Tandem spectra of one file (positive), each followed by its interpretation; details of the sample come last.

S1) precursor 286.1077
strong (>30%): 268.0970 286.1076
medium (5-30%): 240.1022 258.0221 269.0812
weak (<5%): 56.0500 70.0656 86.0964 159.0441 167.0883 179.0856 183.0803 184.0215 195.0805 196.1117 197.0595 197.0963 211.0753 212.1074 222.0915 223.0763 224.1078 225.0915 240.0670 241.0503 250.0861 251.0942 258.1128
Likely formula C16H15NO4 ([M+H]+, ion C16H16NO4+). (p = 0.71). It comes off at 231 s.
Fragment ions: 197.0595: C13H9O2+ (C3H7NO2 lost); 211.0753: C14H11O2+ (C2H5NO2 lost); 223.0763: C15H11O2+ (CH5NO2 lost); 240.1022: C15H14NO2+ (CH2O2 lost); 258.1128: C15H16NO3+ (CO lost); 268.0970: C16H14NO3+ (H2O lost); 269.0812: C16H13O4+ (NH3 lost); 286.1076: precursor

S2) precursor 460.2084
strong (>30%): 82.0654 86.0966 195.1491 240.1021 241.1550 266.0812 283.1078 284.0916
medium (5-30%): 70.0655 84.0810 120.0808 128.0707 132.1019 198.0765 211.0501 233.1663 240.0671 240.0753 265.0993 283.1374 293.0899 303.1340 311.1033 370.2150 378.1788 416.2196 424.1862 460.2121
Ion C23H30N3O7+; neutral C23H29N3O7, RDBE 11; structure open. It comes off at 231 s.
Fragment ions: 70.0655: C4H8N+; 82.0654: C5H8N+; 84.0810: C5H10N+; 86.0966: C5H12N+; 120.0808: C8H10N+; 128.0707: C6H10NO2+; 132.1019: C6H14NO2+; 195.1491: C11H19N2O+; 198.0765: C9H12NO4+; 211.0501: C12H7N2O2+; 240.1021: C15H14NO2+; 241.1550: C12H21N2O3+; 266.0812: C16H12NO3+ (C7H18N2O4 lost); 283.1078: C16H15N2O3+ (C7H15NO4 lost); 284.0916: C16H14NO4+ (C7H16N2O3 lost); 303.1340: C16H19N2O4+ (C7H11NO3 lost); 311.1033: C17H15N2O4+ (C6H15NO3 lost); 416.2196: C22H30N3O5+ (CO2 lost); 424.1862: C23H26N3O5+ (2 H2O lost); 460.2121: precursor

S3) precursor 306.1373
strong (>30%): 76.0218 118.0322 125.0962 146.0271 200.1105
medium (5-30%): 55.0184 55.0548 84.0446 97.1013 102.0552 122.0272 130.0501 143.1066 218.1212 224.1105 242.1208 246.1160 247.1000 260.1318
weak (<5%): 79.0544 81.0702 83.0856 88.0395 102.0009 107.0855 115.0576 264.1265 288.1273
Likely formula C13H23NO5S ([M+H]+, ion C13H24NO5S+). Likely class: Carboxylic acids and derivatives. (p = 0.97). It comes off at 234 s.
Fragment ions: 55.0184: C3H3O+; 55.0548: C4H7+; 76.0218: C2H6NS+; 83.0856: C6H11+; 84.0446: C4H6NO+; 88.0395: C3H6NO2+; 97.1013: C7H13+; 102.0552: C4H8NO2+; 115.0576: C6H11S+ (C7H13NO5 lost); 118.0322: C4H8NOS+ (C9H16O4 lost); 122.0272: C3H8NO2S+ (C10H16O3 lost); 125.0962: C8H13O+ (C5H11NO4S lost); 130.0501: C5H8NO3+ (C8H16O2S lost); 143.1066: C8H15O2+ (C5H9NO3S lost); 146.0271: C5H8NO2S+ (C8H16O3 lost); 200.1105: C10H18NOS+ (C3H6O4 lost); 218.1212: C10H20NO2S+ (C3H4O3 lost); 224.1105: C12H18NOS+ (CH6O4 lost); 242.1208: C12H20NO2S+ (CH2O2 + H2O lost); 246.1160: C11H20NO3S+ (C2H4O2 lost); 247.1000: C11H19O4S+ (C2H5NO lost); 260.1318: C12H22NO3S+ (CH2O2 lost); 264.1265: C11H22NO4S+ (C2H2O lost)

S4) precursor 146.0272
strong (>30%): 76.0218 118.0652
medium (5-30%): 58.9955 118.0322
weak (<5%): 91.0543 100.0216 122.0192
Composition C5H8NO2S+; not identified further. (p = 0.99). It comes off at 234 s.
Candidates, with the chance of each: N-acetyl-l-cysteine, CC(=O)NC(CS)C(=O)O as [M+H-H2O]+, p=34%; 2-methyl-4-(sulfanylmethyl)-4H-1,3-oxazol-5-one, CC1=NC(CS)C(=O)O1 as [M+H]+, p=5%; something else, p=61%
Fragment ions: 58.9955: C2H3S+ (C3H5NO2 lost); 76.0218: C2H6NS+ (C3H2O2 lost); 118.0322: C4H8NOS+ (CO lost)

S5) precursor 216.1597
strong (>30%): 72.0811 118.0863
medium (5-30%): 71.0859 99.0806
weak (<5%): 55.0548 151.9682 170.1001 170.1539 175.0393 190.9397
Likely formula C11H21NO3 ([M+H]+, ion C11H22NO3+). (p = 0.99). It comes off at 235 s.
Fragment ions: 71.0859: C5H11+ (C6H11NO3 lost); 72.0811: C4H10N+ (C7H12O3 lost); 99.0806: C6H11O+ (C5H11NO2 lost); 118.0863: C5H12NO2+ (C6H10O lost); 170.1539: C10H20NO+ (CH2O2 lost)

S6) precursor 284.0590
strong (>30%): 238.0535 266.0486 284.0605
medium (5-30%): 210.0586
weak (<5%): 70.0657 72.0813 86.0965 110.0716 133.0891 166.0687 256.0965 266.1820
Tentative composition C12H14NO5S+. (p = 0.70). It comes off at 235 s.
Fragment ions: 210.0586: C10H12NO2S+ (C2H2O3 lost); 238.0535: C11H12NO3S+ (CH2O2 lost); 266.0486: C12H12NO4S+ (H2O lost); 284.0605: precursor

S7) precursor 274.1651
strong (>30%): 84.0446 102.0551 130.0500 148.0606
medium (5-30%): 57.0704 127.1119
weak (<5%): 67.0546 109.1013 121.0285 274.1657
C13H23NO5, seen as [M+H]+. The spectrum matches Glu-C8:0, CCCCCCCC(=O)NC(CCC(=O)O)C(=O)O (MSI level 2). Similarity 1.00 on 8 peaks. It comes off at 238 s.
Fragment ions: 57.0704: C4H9+ (*CCCC); 67.0546: C5H7+; 84.0446: C4H6NO+ (C9H18O4 lost); 102.0551: C4H8NO2+ (C9H16O3 lost); 109.1013: C8H13+ (C5H11NO5 lost); 127.1119: C8H15O+ (*C(=O)CCCCCCC); 130.0500: C5H8NO3+ (C8H16O2 lost); 148.0606: C5H10NO4+ (*NC(CCC(=O)O)C(=O)O); 274.1657: precursor

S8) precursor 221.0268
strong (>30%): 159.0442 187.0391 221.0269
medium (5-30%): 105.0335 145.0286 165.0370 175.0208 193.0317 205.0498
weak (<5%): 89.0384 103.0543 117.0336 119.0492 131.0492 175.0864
Tentative composition C11H9O3S+. (p = 0.89). It comes off at 242 s.
Fragment ions: 105.0335: C7H5O+ (C4H4O2S lost); 145.0286: C9H5O2+ (C2H4OS lost); 159.0442: C10H7O2+ (CH2OS lost); 165.0370: C9H9OS+ (C2O2 lost); 175.0208: C10H7OS+ (CH2O2 lost); 187.0391: C11H7O3+ (H2S lost); 193.0317: C10H9O2S+ (CO lost); 221.0269: precursor

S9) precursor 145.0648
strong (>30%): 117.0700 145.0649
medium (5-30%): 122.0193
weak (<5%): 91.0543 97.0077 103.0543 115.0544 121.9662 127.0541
Composition C10H9O+; not identified further. (p = 1.00). It comes off at 243 s.
Fragment ions: 103.0543: C8H7+ (C2H2O lost); 115.0544: C9H7+ (CH2O lost); 117.0700: C9H9+ (CO lost); 145.0649: precursor

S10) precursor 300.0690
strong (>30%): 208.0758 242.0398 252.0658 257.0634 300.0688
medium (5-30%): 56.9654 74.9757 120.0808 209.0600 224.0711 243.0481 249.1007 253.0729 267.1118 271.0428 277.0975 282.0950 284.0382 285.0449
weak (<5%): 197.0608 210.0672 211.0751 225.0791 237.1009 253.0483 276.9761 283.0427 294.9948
Composition C16H14NO3S+; not identified further. (p = 0.99). It comes off at 243 s.
Fragment ions: 120.0808: C8H10N+ (C8H4O3S lost); 208.0758: C14H10NO+ (C2H4O2S lost); 209.0600: C14H9O2+ (C2H5NOS lost); 224.0711: C14H10NO2+ (C2H4OS lost); 242.0398: C14H10O2S+•; 243.0481: C14H11O2S+ (C2H3NO lost); 252.0658: C15H10NO3+ (CH4S lost); 253.0729: C15H11NO3+•; 257.0634: C15H13O2S+ (HNCO lost); 271.0428: C15H11O3S+ (CH3N lost); 283.0427: C16H11O3S+ (NH3 lost); 284.0382: C15H10NO3S+ (CH4 lost); 285.0449: C15H11NO3S+•; 300.0688: precursor

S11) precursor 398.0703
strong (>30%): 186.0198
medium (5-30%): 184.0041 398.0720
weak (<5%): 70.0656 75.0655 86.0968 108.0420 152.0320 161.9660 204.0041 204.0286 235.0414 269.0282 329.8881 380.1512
Unknown. It comes off at 245 s.

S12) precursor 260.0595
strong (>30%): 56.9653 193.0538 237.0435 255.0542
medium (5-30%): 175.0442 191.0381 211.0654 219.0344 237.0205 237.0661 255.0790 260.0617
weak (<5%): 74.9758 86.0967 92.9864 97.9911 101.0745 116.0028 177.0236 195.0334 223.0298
No annotation. It comes off at 246 s.

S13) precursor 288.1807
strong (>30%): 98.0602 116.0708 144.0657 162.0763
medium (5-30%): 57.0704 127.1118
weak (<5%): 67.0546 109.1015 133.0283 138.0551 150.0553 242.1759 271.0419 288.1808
Likely formula C14H25NO5 ([M+H]+, ion C14H26NO5+). Likely class: Carboxylic acids and derivatives. (p = 1.00). It comes off at 247 s.
Candidates for C14H25NO5 [M+H]+, with the chance of each: aminoadipic-acid-C8:0, CCCCCCCC(=O)NC(CCCC(=O)O)C(=O)O (in silico), p=11%; something else, p=89%
Fragment ions: 57.0704: C4H9+; 98.0602: C5H8NO+ (C9H18O4 lost); 116.0708: C5H10NO2+ (C9H16O3 lost); 127.1118: C8H15O+ (C6H11NO4 lost); 144.0657: C6H10NO3+ (C8H16O2 lost); 162.0763: C6H12NO4+ (C8H14O lost); 288.1808: precursor

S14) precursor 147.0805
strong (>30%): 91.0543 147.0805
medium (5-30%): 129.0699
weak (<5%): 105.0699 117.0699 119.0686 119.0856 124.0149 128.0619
Composition C10H11O+; not identified further. Likely class: Benzene and substituted derivatives. (p = 1.00). It comes off at 248 s.
Candidates, with the chance of each: 2-Methyl-3-phenyl-2-propenal, CC(C=O)=Cc1ccccc1 as [M+H]+, p=30%; 5-(cyclopenten-1-yl)-4-hydroxycyclopent-2-en-1-one, O=C1C=CC(O)C1C1=CCCC1 as [M+H-H2O]+, p=8%; 2-phenylbut-3-enal, C=CC(C=O)c1ccccc1 as [M+H]+, p=5%; something else, p=57%
Fragment ions: 91.0543: C7H7+ (C3H4O lost); 105.0699: C8H9+ (C2H2O lost); 117.0699: C9H9+ (CH2O lost); 119.0856: C9H11+ (CO lost); 129.0699: C10H9+ (H2O lost); 147.0805: precursor

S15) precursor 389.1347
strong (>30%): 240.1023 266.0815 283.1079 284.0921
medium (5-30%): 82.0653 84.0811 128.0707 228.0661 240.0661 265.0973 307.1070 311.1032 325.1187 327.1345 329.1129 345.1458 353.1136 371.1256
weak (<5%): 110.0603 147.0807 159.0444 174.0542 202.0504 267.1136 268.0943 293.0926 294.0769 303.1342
Tentative composition C19H21N2O7+. (p = 0.85). It comes off at 250 s.
Fragment ions: 82.0653: C5H8N+; 84.0811: C5H10N+; 128.0707: C6H10NO2+; 228.0661: C13H10NO3+ (C6H11NO4 lost); 240.0661: C14H10NO3+ (C5H11NO4 lost); 240.1023: C15H14NO2+ (C4H7NO5 lost); 265.0973: C16H13N2O2+ (C3H8O5 lost); 266.0815: C16H12NO3+ (C3H9NO4 lost); 283.1079: C16H15N2O3+ (C3H6O4 lost); 284.0921: C16H14NO4+ (C3H7NO3 lost); 293.0926: C17H13N2O3+ (C2H8O4 lost); 303.1342: C16H19N2O4+ (C3H2O3 lost); 311.1032: C17H15N2O4+ (C2H6O3 lost); 325.1187: C18H17N2O4+ (CH2O2 + H2O lost); 327.1345: C18H19N2O4+ (CH2O3 lost); 329.1129: C17H17N2O5+ (C2H4O2 lost); 345.1458: C18H21N2O5+ (CO2 lost); 353.1136: C19H17N2O5+ (2 H2O lost)

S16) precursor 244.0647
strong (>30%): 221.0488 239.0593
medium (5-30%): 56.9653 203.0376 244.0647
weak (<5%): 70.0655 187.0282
Unassigned. It comes off at 251 s.

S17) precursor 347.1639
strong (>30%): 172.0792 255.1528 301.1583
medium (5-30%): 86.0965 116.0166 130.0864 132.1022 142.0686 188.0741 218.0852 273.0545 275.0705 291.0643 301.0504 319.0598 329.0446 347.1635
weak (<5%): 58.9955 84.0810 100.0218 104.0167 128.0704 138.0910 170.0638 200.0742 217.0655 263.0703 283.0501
Likely formula C15H26N2O5S ([M+H]+, ion C15H27N2O5S+). Likely class: Carboxylic acids and derivatives. (p = 0.94). It comes off at 251 s.
Fragment ions: 84.0810: C5H10N+; 86.0965: C5H12N+; 116.0166: C4H6NOS+; 130.0864: C6H12NO2+; 132.1022: C6H14NO2+; 142.0686: C7H12NS+; 172.0792: C8H14NOS+ (C7H13NO4 lost); 188.0741: C8H14NO2S+ (C7H13NO3 lost); 218.0852: C9H16NO3S+ (C6H11NO2 lost); 255.1528: C13H23N2OS+ (C2H4O4 lost); 275.0705: C10H15N2O5S+ (C5H12 lost); 301.1583: C14H25N2O3S+ (CH2O2 lost); 347.1635: precursor

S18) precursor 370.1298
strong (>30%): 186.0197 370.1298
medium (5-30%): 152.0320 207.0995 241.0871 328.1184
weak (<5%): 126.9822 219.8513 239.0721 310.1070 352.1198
Likely formula C15H25NO6S ([M+Na]+, ion C15H25NNaO6S+). Likely class: Carboxylic acids and derivatives. (p = 0.99). It comes off at 252 s.
Fragment ions: 152.0320: C5H7NNaO3+; 207.0995: C10H16NaO3+ (C5H9NO3S lost); 239.0721: C10H16NaO3S+ (C5H9NO3 lost); 241.0871: C10H18NaO3S+ (C5H7NO3 lost); 328.1184: C13H23NNaO5S+ (C2H2O lost); 370.1298: precursor

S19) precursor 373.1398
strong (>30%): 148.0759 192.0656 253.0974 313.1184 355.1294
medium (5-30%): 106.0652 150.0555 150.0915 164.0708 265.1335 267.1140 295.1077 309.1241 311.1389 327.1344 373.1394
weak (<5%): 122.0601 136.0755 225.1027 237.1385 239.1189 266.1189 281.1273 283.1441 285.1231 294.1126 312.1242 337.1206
Tentative composition C19H21N2O6+. (p = 0.82). It comes off at 253 s.
Fragment ions: 106.0652: C7H8N+; 148.0759: C9H10NO+; 150.0555: C8H8NO2+; 150.0915: C9H12NO+; 164.0708: C9H10NO2+; 192.0656: C10H10NO3+ (C9H11NO3 lost); 253.0974: C15H13N2O2+ (C4H8O4 lost); 265.1335: C17H17N2O+ (C2H4O5 lost); 267.1140: C16H15N2O2+ (C3H6O4 lost); 295.1077: C17H15N2O3+ (C2H6O3 lost); 309.1241: C18H17N2O3+ (CH2O2 + H2O lost); 311.1389: C18H19N2O3+ (CH2O3 lost); 313.1184: C17H17N2O4+ (C2H4O2 lost); 327.1344: C18H19N2O4+ (CH2O2 lost); 355.1294: C19H19N2O5+ (H2O lost); 373.1394: precursor

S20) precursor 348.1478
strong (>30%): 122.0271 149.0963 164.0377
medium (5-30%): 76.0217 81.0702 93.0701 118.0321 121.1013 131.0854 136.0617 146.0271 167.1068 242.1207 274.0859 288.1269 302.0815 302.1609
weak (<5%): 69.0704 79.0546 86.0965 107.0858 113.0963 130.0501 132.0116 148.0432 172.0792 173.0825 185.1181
Likely formula C15H25NO6S ([M+H]+, ion C15H26NO6S+). Likely class: Carboxylic acids and derivatives. (p = 0.94). It comes off at 253 s.
Fragment ions: 76.0217: C2H6NS+; 79.0546: C6H7+; 81.0702: C6H9+; 93.0701: C7H9+; 107.0858: C8H11+; 118.0321: C4H8NOS+; 121.1013: C9H13+; 122.0271: C3H8NO2S+; 130.0501: C5H8NO3+; 131.0854: C10H11+; 146.0271: C5H8NO2S+; 149.0963: C10H13O+ (C5H13NO5S lost); 164.0377: C5H10NO3S+ (C10H16O3 lost); 167.1068: C10H15O2+ (C5H11NO4S lost); 242.1207: C12H20NO2S+ (C3H6O4 lost); 288.1269: C13H22NO4S+ (C2H4O2 lost); 302.0815: C13H18O6S+•; 302.1609: C14H24NO6+ (CH2S lost)

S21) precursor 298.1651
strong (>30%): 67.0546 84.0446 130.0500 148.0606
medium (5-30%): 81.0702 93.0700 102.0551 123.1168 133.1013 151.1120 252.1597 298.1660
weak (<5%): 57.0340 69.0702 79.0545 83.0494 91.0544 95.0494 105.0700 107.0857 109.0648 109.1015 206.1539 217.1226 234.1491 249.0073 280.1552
Level 3: related to the [M+H-H2O]+ ion of 3-hydroxylauroyl glutamic acid, CCCCCCCCCC(O)CC(=O)NC(CCC(=O)O)C(=O)O, with -C2H6 (-30.0470 Da). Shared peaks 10, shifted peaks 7. That gives C15H24NO5+. Treat the relationship as a lead only. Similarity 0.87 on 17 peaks. It comes off at 264 s.
Fragment ions: 67.0546: C5H7+; 69.0702: C5H9+; 79.0545: C6H7+; 81.0702: C6H9+; 84.0446: C4H6NO+; 91.0544: C7H7+; 93.0700: C7H9+; 102.0551: C4H8NO2+ (C11H16O3 lost); 105.0700: C8H9+ (C7H15NO5 lost); 107.0857: C8H11+ (C7H13NO5 lost); 109.1015: C8H13+ (C7H11NO5 lost); 123.1168: C9H15+ (C6H9NO5 lost); 130.0500: C5H8NO3+ (C10H16O2 lost); 133.1013: C10H13+ (C5H11NO5 lost); 148.0606: C5H10NO4+ (C10H14O lost); 151.1120: C10H15O+ (C5H9NO4 lost); 252.1597: C14H22NO3+ (CH2O2 lost); 280.1552: C15H22NO4+ (H2O lost); 298.1660: precursor

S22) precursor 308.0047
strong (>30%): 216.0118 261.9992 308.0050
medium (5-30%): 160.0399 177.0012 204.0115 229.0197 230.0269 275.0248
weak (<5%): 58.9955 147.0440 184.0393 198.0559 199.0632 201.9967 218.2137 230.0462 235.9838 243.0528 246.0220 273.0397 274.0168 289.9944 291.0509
Likely formula C13H9NO4S2 ([M+H]+, ion C13H10NO4S2+). (p = 0.95). It comes off at 268 s.
Fragment ions: 160.0399: C9H6NO2+ (C4H4O2S2 lost); 177.0012: C9H5O2S+ (C4H5NO2S lost); 184.0393: C11H6NO2+ (C2H4O2S2 lost); 204.0115: C10H6NO2S+ (C3H4O2S lost); 216.0118: C11H6NO2S+ (C2H4O2S lost); 229.0197: C12H7NO2S+•; 230.0269: C12H8NO2S+ (CH2O2S lost); 246.0220: C12H8NO3S+ (CH2OS lost); 261.9992: C12H8NO2S2+ (CH2O2 lost); 275.0248: C13H9NO4S+•; 308.0050: precursor

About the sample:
Study organism: Bacteria
Instrument: Q Exactive
Preparation in this study: Methanol extraction of cultures; C18 reversed-phase UHPLC, Thermo Q Exactive, positive polarity data-dependent LC-MS/MS.
Treatment: iron added
Strain: JB182
Dataset: Cheese culture extracts 20190516
Tags: cheese, bacteria, siderophore
